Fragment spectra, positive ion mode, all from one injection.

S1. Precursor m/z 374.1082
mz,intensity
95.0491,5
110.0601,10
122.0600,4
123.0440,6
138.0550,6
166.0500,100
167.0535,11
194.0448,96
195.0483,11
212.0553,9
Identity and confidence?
C15H19NO10, [M+H]+: DIMBOA + O-Hex or an isomer (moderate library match). COc1ccc2c(c1)OC(OC1OC(CO)C(O)C(O)C1O)C(=O)N2O. RT = 121 s.
Peak assignments: 212.0553 = C9H10NO5+ (loss of C6H10O5); 194.0448 = C9H8NO4+ (loss of C6H12O6); 166.0500 = C8H8NO3+; 138.0550 = C7H8NO2+; 122.0600 = C7H8NO+; 110.0601 = C6H8NO+; 95.0491 = C6H7O+

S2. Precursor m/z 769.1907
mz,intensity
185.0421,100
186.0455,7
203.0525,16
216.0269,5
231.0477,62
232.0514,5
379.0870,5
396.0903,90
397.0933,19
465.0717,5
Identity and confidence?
Ion formula C30H38N2NaO20+; adduct and structure open. RT = 123 s.
Peak assignments: 396.0903 = C15H19NNaO10+; 231.0477 = C7H12NaO7+; 216.0269 = C9H7NNaO4+; 203.0525 = C6H12NaO6+; 185.0421 = C6H10NaO5+

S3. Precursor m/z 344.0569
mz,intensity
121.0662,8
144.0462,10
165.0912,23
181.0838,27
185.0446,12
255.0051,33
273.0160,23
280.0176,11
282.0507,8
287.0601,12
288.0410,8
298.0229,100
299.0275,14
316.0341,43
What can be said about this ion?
Not annotated. RT = 124 s

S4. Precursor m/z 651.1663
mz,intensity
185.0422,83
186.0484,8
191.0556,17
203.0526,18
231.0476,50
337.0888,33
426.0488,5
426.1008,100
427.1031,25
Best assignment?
No confident match or formula. RT = 124 s

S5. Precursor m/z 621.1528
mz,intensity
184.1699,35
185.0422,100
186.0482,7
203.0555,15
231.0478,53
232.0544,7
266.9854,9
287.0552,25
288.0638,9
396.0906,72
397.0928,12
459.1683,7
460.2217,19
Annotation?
No annotation. RT = 125 s

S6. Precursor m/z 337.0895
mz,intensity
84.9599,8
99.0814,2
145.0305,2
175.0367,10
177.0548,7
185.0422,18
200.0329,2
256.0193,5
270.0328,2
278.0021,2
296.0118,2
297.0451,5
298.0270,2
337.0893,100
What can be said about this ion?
C14H18NaO8+; most likely C14H18O8 as [M+Na]+. No structure assigned. RT = 126 s.
Peak assignments: 337.0893 = precursor; 256.0193 = C8H9NaO8+•; 185.0422 = C6H10NaO5+ (loss of C8H8O3); 177.0548 = C10H9O3+ (loss of C4H9NaO5); 175.0367 = C8H8NaO3+ (loss of C6H10O5); 99.0814 = C6H11O+

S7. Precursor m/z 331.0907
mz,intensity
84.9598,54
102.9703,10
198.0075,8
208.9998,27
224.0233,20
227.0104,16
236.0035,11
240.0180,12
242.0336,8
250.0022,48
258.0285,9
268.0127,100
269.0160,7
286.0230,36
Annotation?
Unassigned. RT = 127 s

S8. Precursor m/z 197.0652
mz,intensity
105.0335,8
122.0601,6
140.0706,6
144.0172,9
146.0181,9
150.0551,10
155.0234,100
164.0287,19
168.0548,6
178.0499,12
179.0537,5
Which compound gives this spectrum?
Unassigned. RT = 127 s

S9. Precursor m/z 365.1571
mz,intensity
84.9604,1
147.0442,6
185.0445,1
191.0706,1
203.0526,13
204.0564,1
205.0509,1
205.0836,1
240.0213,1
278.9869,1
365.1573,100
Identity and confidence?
C17H26NaO7+; most likely C17H26O7 as [M+Na]+. No structure assigned. RT = 129 s.
Candidates for C17H26O7 [M+Na]+, with the chance of each: 0.27 CC(C)(CCc1ccc(O)cc1)OC1OC(CO)C(O)C(O)C1O; 0.04 Jasmolone glucoside, CCC=CCC1=C(C)C(OC2OC(CO)C(O)C(O)C2O)CC1=O; 0.69 not listed
Peak assignments: 365.1573 = precursor; 205.0836 = C10H14NaO3+ (loss of C7H12O4); 203.0526 = C6H12NaO6+ (loss of C11H14O); 191.0706 = C11H11O3+ (loss of C6H15NaO4); 185.0445 = C8H9O5+ (loss of C9H17NaO2); 147.0442 = C9H7O2+

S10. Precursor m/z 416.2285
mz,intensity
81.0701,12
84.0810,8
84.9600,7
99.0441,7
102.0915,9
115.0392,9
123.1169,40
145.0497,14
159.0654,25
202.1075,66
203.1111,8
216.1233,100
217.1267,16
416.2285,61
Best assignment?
C20H34NO8+; most likely C20H33NO8 as [M+H]+. No structure assigned. RT = 130 s.
Peak assignments: 416.2285 = precursor; 216.1233 = C10H18NO4+; 202.1075 = C9H16NO4+; 159.0654 = C7H11O4+; 145.0497 = C6H9O4+; 123.1169 = C9H15+; 115.0392 = C5H7O3+; 102.0915 = C5H12NO+; 99.0441 = C5H7O2+; 84.0810 = C5H10N+; 81.0701 = C6H9+

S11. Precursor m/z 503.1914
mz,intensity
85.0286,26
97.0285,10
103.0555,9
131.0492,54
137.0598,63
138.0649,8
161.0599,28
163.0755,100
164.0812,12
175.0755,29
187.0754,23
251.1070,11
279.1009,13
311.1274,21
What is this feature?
Ion formula C26H31O10+; adduct and structure open. RT = 134 s.
Peak assignments: 311.1274 = C19H19O4+ (loss of C7H12O6); 279.1009 = C18H15O3+; 251.1070 = C17H15O2+; 187.0754 = C12H11O2+; 175.0755 = C11H11O2+; 163.0755 = C10H11O2+; 161.0599 = C10H9O2+; 137.0598 = C8H9O2+; 131.0492 = C9H7O+; 97.0285 = C5H5O2+; 85.0286 = C4H5O2+

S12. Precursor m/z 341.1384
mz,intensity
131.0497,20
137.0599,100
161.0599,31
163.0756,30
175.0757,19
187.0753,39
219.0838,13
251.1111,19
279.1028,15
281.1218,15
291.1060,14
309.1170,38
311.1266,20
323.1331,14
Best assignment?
Ion formula C20H21O5+; adduct and structure open. RT = 134 s.
Peak assignments: 311.1266 = C19H19O4+ (loss of CH2O); 279.1028 = C18H15O3+ (loss of C2H6O2); 187.0753 = C12H11O2+ (loss of C8H10O3); 175.0757 = C11H11O2+ (loss of C9H10O3); 163.0756 = C10H11O2+ (loss of C10H10O3); 161.0599 = C10H9O2+ (loss of C10H12O3); 137.0599 = C8H9O2+; 131.0497 = C9H7O+

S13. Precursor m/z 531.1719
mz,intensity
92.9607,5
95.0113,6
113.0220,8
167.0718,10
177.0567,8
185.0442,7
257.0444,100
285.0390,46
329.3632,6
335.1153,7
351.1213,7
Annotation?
Unknown. RT = 134 s

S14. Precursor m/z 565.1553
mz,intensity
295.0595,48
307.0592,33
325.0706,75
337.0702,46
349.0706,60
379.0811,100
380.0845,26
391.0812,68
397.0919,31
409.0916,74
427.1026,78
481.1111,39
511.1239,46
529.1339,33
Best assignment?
Neutral formula C26H28O14 ([M+H]+); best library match Isoschaftoside, SMILES O=c1cc(-c2ccc(O)cc2)oc2c(C3OC(CO)C(O)C(O)C3O)c(O)c(C3OCC(O)C(O)C3O)c(O)c12. Could also be Schaftoside (O=c1cc(-c2ccc(O)cc2)oc2c(C3OCC(O)C(O)C3O)c(O)c(C3OC(CO)C(O)C(O)C3O)c(O)c12). RT = 135 s.
Peak assignments: 529.1339 = C26H25O12+ (loss of 2 H2O); 511.1239 = C26H23O11+ (loss of 3 H2O); 481.1111 = C25H21O10+ (loss of CH8O4); 427.1026 = C22H19O9+ (loss of C4H10O5); 397.0919 = C21H17O8+ (loss of C5H12O6); 337.0702 = C19H13O6+; 325.0706 = C18H13O6+; 307.0592 = C18H11O5+; 295.0595 = C17H11O5+

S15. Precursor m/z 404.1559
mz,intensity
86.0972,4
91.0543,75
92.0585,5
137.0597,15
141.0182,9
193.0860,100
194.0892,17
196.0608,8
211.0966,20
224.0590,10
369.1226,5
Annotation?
C17H26NO10+; most likely C17H22O10 as [M+NH4]+. No structure assigned. Likely class: Organooxygen compounds. RT = 135 s.
Candidates for C17H22O10 [M+NH4]+, with the chance of each: 0.07 O=C(Cc1ccccc1)OCC(CO)OC1OC(C(=O)O)C(O)C(O)C1O (in silico); 0.04 O=C(Cc1ccccc1)OCC(O)COC1OC(C(=O)O)C(O)C(O)C1O (in silico); 0.89 not listed
Peak assignments: 211.0966 = C11H15O4+ (loss of C6H11NO6); 196.0608 = C9H10NO4+; 193.0860 = C11H13O3+; 141.0182 = C6H5O4+; 137.0597 = C8H9O2+; 91.0543 = C7H7+

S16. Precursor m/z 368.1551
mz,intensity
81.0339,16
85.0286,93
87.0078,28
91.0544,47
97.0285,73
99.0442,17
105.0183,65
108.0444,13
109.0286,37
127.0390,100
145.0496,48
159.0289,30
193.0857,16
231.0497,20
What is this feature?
C14H26NO10+; most likely C14H22O10 as [M+NH4]+. No structure assigned. RT = 136 s.
Peak assignments: 193.0857 = C11H13O3+ (loss of C3H13NO7); 159.0289 = C6H7O5+; 145.0496 = C6H9O4+; 127.0390 = C6H7O3+; 109.0286 = C6H5O2+; 105.0183 = C3H5O4+; 99.0442 = C5H7O2+; 97.0285 = C5H5O2+; 91.0544 = C7H7+; 87.0078 = C3H3O3+; 85.0286 = C4H5O2+; 81.0339 = C5H5O+

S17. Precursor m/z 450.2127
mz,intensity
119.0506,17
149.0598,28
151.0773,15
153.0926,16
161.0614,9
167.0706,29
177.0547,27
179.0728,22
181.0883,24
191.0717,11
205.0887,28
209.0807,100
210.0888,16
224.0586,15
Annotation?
Ion formula C23H32NO8+; adduct and structure open. RT = 137 s.
Peak assignments: 210.0888 = C11H14O4+•; 209.0807 = C11H13O4+; 205.0887 = C15H11N+•; 181.0883 = C13H11N+•; 179.0728 = C13H9N+•; 177.0547 = C10H9O3+; 167.0706 = C9H11O3+; 149.0598 = C9H9O2+

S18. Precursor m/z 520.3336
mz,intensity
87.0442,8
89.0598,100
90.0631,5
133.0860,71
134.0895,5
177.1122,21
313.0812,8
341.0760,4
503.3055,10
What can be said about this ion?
C22H46O12, seen as [M+NH4]+. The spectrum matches undecaethylene glycol, OCCOCCOCCOCCOCCOCCOCCOCCOCCOCCOCCO (MSI level 2). RT = 138 s.
Peak assignments: 503.3055 = C22H47O12+ (loss of NH3); 177.1122 = C8H17O4+ from *CCOCCOCCOCCO; 133.0860 = C6H13O3+ from *CCOCCOCCO; 89.0598 = C4H9O2+ from *CCOCCO; 87.0442 = C4H7O2+

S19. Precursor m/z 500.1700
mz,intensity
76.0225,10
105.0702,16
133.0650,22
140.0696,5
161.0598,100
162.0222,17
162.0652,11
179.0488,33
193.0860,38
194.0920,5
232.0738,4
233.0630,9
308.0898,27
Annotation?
C21H30N3O9S+; most likely C21H29N3O9S as [M+H]+. No structure assigned. Likely class: Carboxylic acids and derivatives. RT = 138 s.
Candidates for C21H29N3O9S [M+H]+, with the chance of each: 0.43 S-sinapylglutathione, COc1cc(C=CCSCC(NC(=O)CCC(N)C(=O)O)C(=O)NCC(=O)O)cc(OC)c1O; 0.06 sinapyl-glutathione, COc1cc(C=CCNC(CCC(=O)NC(CS)C(=O)NCC(=O)O)C(=O)O)cc(OC)c1O; 0.51 not listed
Peak assignments: 193.0860 = C11H13O3+; 162.0222 = C5H8NO3S+; 161.0598 = C10H9O2+; 133.0650 = C9H9O+; 105.0702 = C8H9+; 76.0225 = C2H6NS+

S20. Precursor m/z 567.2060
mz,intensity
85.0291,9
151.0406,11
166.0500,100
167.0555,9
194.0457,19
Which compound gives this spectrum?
C22H35N2O15+; most likely C22H31NO15 as [M+NH4]+. No structure assigned. RT = 140 s.
Candidates for C22H31NO15 [M+NH4]+, with the chance of each: 0.07 COc1ccc2c(c1)OC(OC1OC(CO)C(O)C(OC3OC(CO)C(O)C(O)C3O)C1O)C(=O)N2OC (in silico); 0.05 COc1ccc2c(c1)OC(OC1OC(COC3OC(CO)C(O)C(O)C3O)C(O)C(O)C1O)C(=O)N2OC (in silico); 0.04 COc1ccc2c(c1)OC(OC1OC(CO)C(OC3OC(CO)C(O)C(O)C3O)C(O)C1O)C(=O)N2OC (in silico); 0.84 not listed
Peak assignments: 194.0457 = C9H8NO4+; 166.0500 = C8H8NO3+; 85.0291 = C4H5O2+

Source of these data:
Source: Zea mays
Instrument: Q-Exactive
Preparation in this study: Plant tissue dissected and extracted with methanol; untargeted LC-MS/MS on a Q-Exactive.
Extract: methanol
Material: corn plant tissue
Treatment: untreated control
Project: Corn-Bacillus Interaction V
